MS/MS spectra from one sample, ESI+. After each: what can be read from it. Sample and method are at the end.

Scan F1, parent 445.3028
70.0664;12 C4H8N+|86.0965;52 C5H12N+|101.0726;9|120.0812;9 C8H10N+|129.1030;12 C6H13N2O+|132.1043;14|142.1247;10|173.1311;17|180.1051;8|187.1444;100 C9H19N2O2+|197.1295;10 C10H17N2O2+|199.1806;51 C11H23N2O+|200.1815;9|201.1251;13 C9H17N2O3+|215.1384;34|219.1352;53 C9H19N2O4+|220.1354;8|227.1751;23|229.1197;9 C10H17N2O4+|233.1493;26|314.2043;13|328.2241;13 C16H30N3O4+ (C5H11NO2 lost)
Assignment: Likely formula C21H40N4O6 ([M+H]+, ion C21H41N4O6+). Retention time: 3.4 min.

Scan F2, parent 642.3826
86.0970;12 C5H12N+|187.1086;100 C8H15N2O3+|188.1120;11|196.1464;22|197.1290;31 C10H17N2O2+|214.1560;50 C10H20N3O2+|225.1239;28 C11H17N2O3+|242.1504;81 C11H20N3O3+|263.1393;12 C14H19N2O3+|300.1894;14 C9H26N5O6+|307.1769;22|308.1618;19|325.1878;100|326.1768;36 C20H24NO3+|343.1988;84|344.1996;14|410.2763;13|420.2605;14|438.2698;50|439.2781;15 C18H39N4O8+|456.2810;39|624.3722;11 C29H50N7O8+ (H2O lost)
Assignment: Likely formula C29H51N7O9 ([M+H]+, ion C29H52N7O9+). Retention time: 3.5 min.

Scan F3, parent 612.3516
110.0725;20 C5H8N3+|120.0805;12 C8H10N+|164.1183;17 C9H14N3+|185.0964;7 C13H13O+|209.1415;100 C10H17N4O+|210.1443;7|215.1443;6 C15H19O+|228.1404;11 C15H18NO+|229.1550;52 C11H21N2O3+|237.1350;73|238.1385;15|245.1329;16 C19H17+|246.1265;7|247.1090;6 C13H15N2O3+|366.1967;77 C22H26N2O3+•|367.1985;21|376.2217;26 C15H30N5O6+|377.2277;12|384.2017;42 C15H26N7O5+|385.2036;18|594.3391;8|612.3499;34 precursor
Assignment: Likely formula C31H45N7O6 ([M+H]+, ion C31H46N7O6+). Class: Polypeptides. Retention time: 3.5 min.

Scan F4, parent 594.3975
86.0962;6 C5H12N+|110.0722;38 C5H8N3+|129.1005;4|138.0665;13 C6H8N3O+|178.1337;22 C10H16N3+|179.1337;4|185.1663;6 C10H21N2O+|199.1829;5|213.1592;4|223.1564;100 C11H19N4O+|224.1580;15|227.1761;4 C12H23N2O2+|229.1187;4 C10H17N2O4+|251.1509;60|252.1536;13|346.2249;48|347.2297;13|364.2350;28 C18H30N5O3+|365.2337;8 C21H33O5+|435.3074;4|463.3022;19|594.3970;15 precursor
Assignment: Likely formula C29H51N7O6 ([M+H]+, ion C29H52N7O6+). Retention time: 3.6 min.

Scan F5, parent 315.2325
93.0699;9 C7H9+|105.0697;9 C8H9+|107.0863;12 C8H11+|131.0854;9 C10H11+ (C11H20O2 lost)|133.1003;14|145.1026;33 C11H13+ (C10H18O2 lost)|147.1180;40 C11H15+ (C10H16O2 lost)|157.1015;11 C12H13+ (C9H18O2 lost)|159.1176;28 C12H15+ (C9H16O2 lost)|161.1325;34 C12H17+ (C9H14O2 lost)|171.1168;12 C13H15+ (C8H16O2 lost)|173.1326;29 C13H17+ (C8H14O2 lost)|185.1318;14|187.1501;11|199.1494;17 C15H19+ (C6H12O2 lost)|239.1812;11 C18H23+ (C3H8O2 lost)|253.1981;8|254.2036;8|255.2117;100 C19H27+ (C2H4O2 lost)|256.2151;22|279.2128;8 C21H27+ (2 H2O lost)|297.2235;13 C21H29O+ (H2O lost)
Assignment: The ion is C21H31O2+. Class: Steroids and steroid derivatives. Retention time: 3.8 min.
Possible structures (probability): 30% 17alpha-hydroxypregnenolone, CC(=O)C1(O)CCC2C3CC=C4CC(O)CCC4(C)C3CCC21C as [M+H-H2O]+; 10% 5beta-pregn-11-ene-3,20-dione, CC(=O)C1CCC2C3CCC4CC(=O)CCC4(C)C3C=CC12C as [M+H]+; 60% other

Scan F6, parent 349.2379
93.0706;18 C7H9+|105.0702;19 C8H9+|107.0858;17 C8H11+|133.1014;20 C10H13+|135.1162;16|145.1021;26 C11H13+|147.1173;33 C11H15+|149.1330;56 C11H17+|157.1015;25 C12H13+ (C9H20O4 lost)|159.1172;36 C12H15+ (C9H18O4 lost)|161.0966;43 C11H13O+ (C10H20O3 lost)|163.1135;18 C11H15O+ (C10H18O3 lost)|171.1179;16 C13H15+ (C8H18O4 lost)|173.0969;18 C12H13O+ (C9H20O3 lost)|175.1125;34 C12H15O+ (C9H18O3 lost)|253.1958;100 C19H25+ (C2H8O4 lost)|254.1984;19|271.2067;69 C19H27O+ (C2H6O3 lost)|283.2069;23|295.2049;23|313.2164;26 C21H29O2+ (2 H2O lost)|331.2278;47 C21H31O3+ (H2O lost)
Assignment: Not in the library, but it fragments like ALFADOLONE (aDOLONE) ACETATE, BP STANDARD (CC(=O)OCC(=O)C1CCC2C3CCC4CC(O)CCC4(C)C3C(=O)CC12C) offset by -42.0106 = -C2H2O. That gives C21H32O4 ([M+H]+). The link is tentative. Retention time: 3.9 min.

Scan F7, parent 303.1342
120.0454;4 C7H6NO+ (C9H13NO3 lost)|124.0750;19|134.0981;4|138.0914;15 C8H12NO+ (C8H7NO3 lost)|159.1183;5 C12H15+ (C4H4N2O4 lost)|162.0914;6 C10H12NO+ (C6H7NO3 lost)|180.1024;100 C10H14NO2+ (C6H5NO2 lost)|181.1056;12|212.1095;10|227.0816;5 C13H11N2O2+ (C3H8O2 lost)|227.1184;7 C14H15N2O+ (C2H4O3 lost)|229.0963;5|229.1322;26|230.1379;6|240.0938;6|241.0997;11|242.1063;6|243.1119;8|255.1121;9|257.1295;49 C15H17N2O2+ (CH2O2 lost)|258.1305;12|285.1238;6 C16H17N2O3+ (H2O lost)
Assignment: Likely formula C16H18N2O4 ([M+H]+, ion C16H19N2O4+). Retention time: 4.0 min.

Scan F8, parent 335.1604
124.0756;3|187.0868;3|198.0925;4|210.1126;5 C11H16NO3+ (C6H7NO2 lost)|212.1096;7|214.0724;3|214.1192;6|215.0824;4 C12H11N2O2+ (C5H12O3 lost)|215.1205;5|228.0904;8|229.0991;5 C13H13N2O2+ (C4H10O3 lost)|229.1344;30 C14H17N2O+ (C3H6O4 lost)|230.1368;5|240.1024;4|242.1054;8|243.1137;26 C14H15N2O2+ (C3H8O3 lost)|244.1161;4|257.1290;100 C15H17N2O2+ (C2H6O3 lost)|258.1322;16|285.1240;50 C16H17N2O3+ (CH6O2 lost)|286.1281;9|303.1338;9 C16H19N2O4+ (CH4O lost)
Assignment: Likely formula C17H22N2O5 ([M+H]+, ion C17H23N2O5+). Retention time: 4.0 min.

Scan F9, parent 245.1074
191.0854;6 C15H11+ (C2H2N2 lost)|217.0885;40|218.0970;79 C16H12N+ (HCN lost)|219.1017;11|236.9563;3|243.0926;27|245.1072;100 precursor
Assignment: Likely formula C17H12N2 ([M+H]+, ion C17H13N2+). Retention time: 4.2 min.

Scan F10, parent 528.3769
86.0973;100 C5H12N+|121.1027;7 C9H13+|143.1181;51 C7H15N2O+|166.0930;6|171.1132;77 C8H15N2O2+|172.1183;8|199.1825;42|227.1747;12|239.1780;11|245.1857;25|246.1904;9|256.2018;7|284.1971;72 C14H26N3O3+|285.2020;12|397.2812;15 C20H37N4O4+ (C6H13NO2 lost)|425.1343;12|443.1372;6|444.1346;5|445.2160;8|505.1748;8|507.1906;8|511.1789;5
Assignment: Likely formula C26H49N5O6 ([M+H]+, ion C26H50N5O6+). Retention time: 4.3 min.

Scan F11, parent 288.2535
70.0665;3|81.0707;7 C6H9+|84.9616;3|93.0702;4 C7H9+ (C9H25NO3 lost)|95.0861;11 C7H11+ (C9H23NO3 lost)|98.9771;3|107.0848;3|119.0869;4 C9H11+ (C7H23NO3 lost)|121.1014;4 C9H13+ (C7H21NO3 lost)|133.1014;3|145.1056;3|147.0824;3|147.1170;5 C11H15+ (C5H19NO3 lost)|157.1033;4|162.0923;3|171.0130;4|224.2376;20 C15H30N+ (CH2O2 + H2O lost)|252.2325;100 C16H30NO+ (2 H2O lost)|253.2350;18|270.2433;39 C16H32NO2+ (H2O lost)|271.2114;3|271.2502;7
Assignment: Likely formula C16H33NO3 ([M+H]+, ion C16H34NO3+). Retention time: 4.5 min.

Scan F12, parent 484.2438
148.0769;3|152.0713;7 C8H10NO2+|164.0725;3|166.0877;8 C9H12NO2+|180.1038;10|243.1372;3|271.1474;10|281.1341;2|299.1389;8 C17H19N2O3+ (C9H15NO3 lost)|300.1418;3|303.1725;4 C17H23N2O3+ (C9H11NO3 lost)|313.1567;4 C18H21N2O3+ (C8H13NO3 lost)|330.1591;6|331.1658;23 C18H23N2O4+ (C8H11NO2 lost)|332.1687;5|341.1470;3|351.1159;2|358.1519;31|359.1602;100 C19H23N2O5+ (C7H11NO lost)|360.1639;23|361.1681;3|482.2248;2
Assignment: The ion is C26H34N3O6+. Class: Tetrapyrroles and derivatives. Retention time: 4.6 min.

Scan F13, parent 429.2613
107.0856;13 C8H11+|121.1030;13|133.1015;35 C10H13+|145.0998;18|147.1175;36 C11H15+|161.1322;24 C12H17+|169.1001;13|171.1167;14 C13H15+|195.1378;18 C12H19O2+|207.1377;18|213.1639;16 C16H21+|229.1620;16|247.1691;33 C14H24NaO2+ (C10H14O3 lost)|261.1855;29 C17H25O2+ (C7H13NaO3 lost)|355.2641;100|356.2685;24|357.2718;13|373.2711;65|374.2758;38|393.2126;14|411.2188;48|427.2464;37
Assignment: The ion is C24H38NaO5+. Retention time: 4.8 min.

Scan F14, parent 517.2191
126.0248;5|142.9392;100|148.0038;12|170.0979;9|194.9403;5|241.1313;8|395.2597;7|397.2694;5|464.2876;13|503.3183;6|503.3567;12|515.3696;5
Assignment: No annotation. Retention time: 5.1 min.

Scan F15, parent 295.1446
120.0811;4 C8H10N+ (C10H9NO2 lost)|130.0665;20 C9H8N+ (C9H11NO2 lost)|132.0843;8|136.0752;6|160.0761;5 C10H10NO+ (C8H9NO lost)|164.0693;6|166.0895;5|178.0870;4 C10H12NO2+ (C8H7N lost)|207.0898;4|218.0959;7|219.0893;4|220.0989;7|221.1084;20 C15H13N2+ (C3H6O2 lost)|222.1134;19|223.1244;4 C15H15N2+ (C3H4O2 lost)|234.1162;6 C16H14N2+•|235.1238;36 C16H15N2+ (C2H4O2 lost)|236.1307;21|249.1395;11 C17H17N2+ (CH2O2 lost)|277.1372;10|280.1210;35 C17H16N2O2+•|295.1443;100 precursor
Assignment: The ion is C18H19N2O2+. Class: Indoles and derivatives. Retention time: 5.2 min.

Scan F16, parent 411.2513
91.0550;6 C7H7+|107.0869;6 C8H11+|117.0737;5|119.0856;68 C9H11+|120.0890;9|135.0803;16 C9H11O+|145.1021;8 C11H13+|147.1172;8 C11H15+|159.1181;5 C12H15+|161.1329;6 C12H17+|199.1478;7|211.1499;10 C16H19+|269.1902;6 C19H25O+ (C5H11NaO3 lost)|283.2051;5 C18H28NaO+ (C6H8O3 lost)|337.2533;6|353.2491;5 C24H33O2+ (H3NaO2 lost)|355.2640;21|356.2666;6|377.2827;5|395.2559;8|395.2965;14|411.2509;100 precursor
Assignment: Likely formula C24H36O4 ([M+Na]+, ion C24H36NaO4+). Class: Steroids and steroid derivatives. Retention time: 5.9 min.
Possible structures for C24H36O4 [M+Na]+ (probability): 45% 3,12-Diketocholanic acid, CC(CCC(=O)O)C1CCC2C3CCC4CC(=O)CCC4(C)C3CC(=O)C12C; 23% 7alpha-hydroxy-3-oxochol-4-en-24-oate, CC(CCC(=O)O)C1CCC2C3C(O)CC4=CC(=O)CCC4(C)C3CCC12C; 8% 3,6-Diketocholanic acid, CC(CCC(=O)O)C1CCC2C3CC(=O)C4CC(=O)CCC4(C)C3CCC12C; 24% other

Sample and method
Sample origin: Acinonyx jubatus
Acquired on: maXis
Preparation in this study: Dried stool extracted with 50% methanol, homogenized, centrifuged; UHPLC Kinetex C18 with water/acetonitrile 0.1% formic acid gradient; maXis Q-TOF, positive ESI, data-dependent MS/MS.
Sample metadata: health: healthy; material: feces
Dataset: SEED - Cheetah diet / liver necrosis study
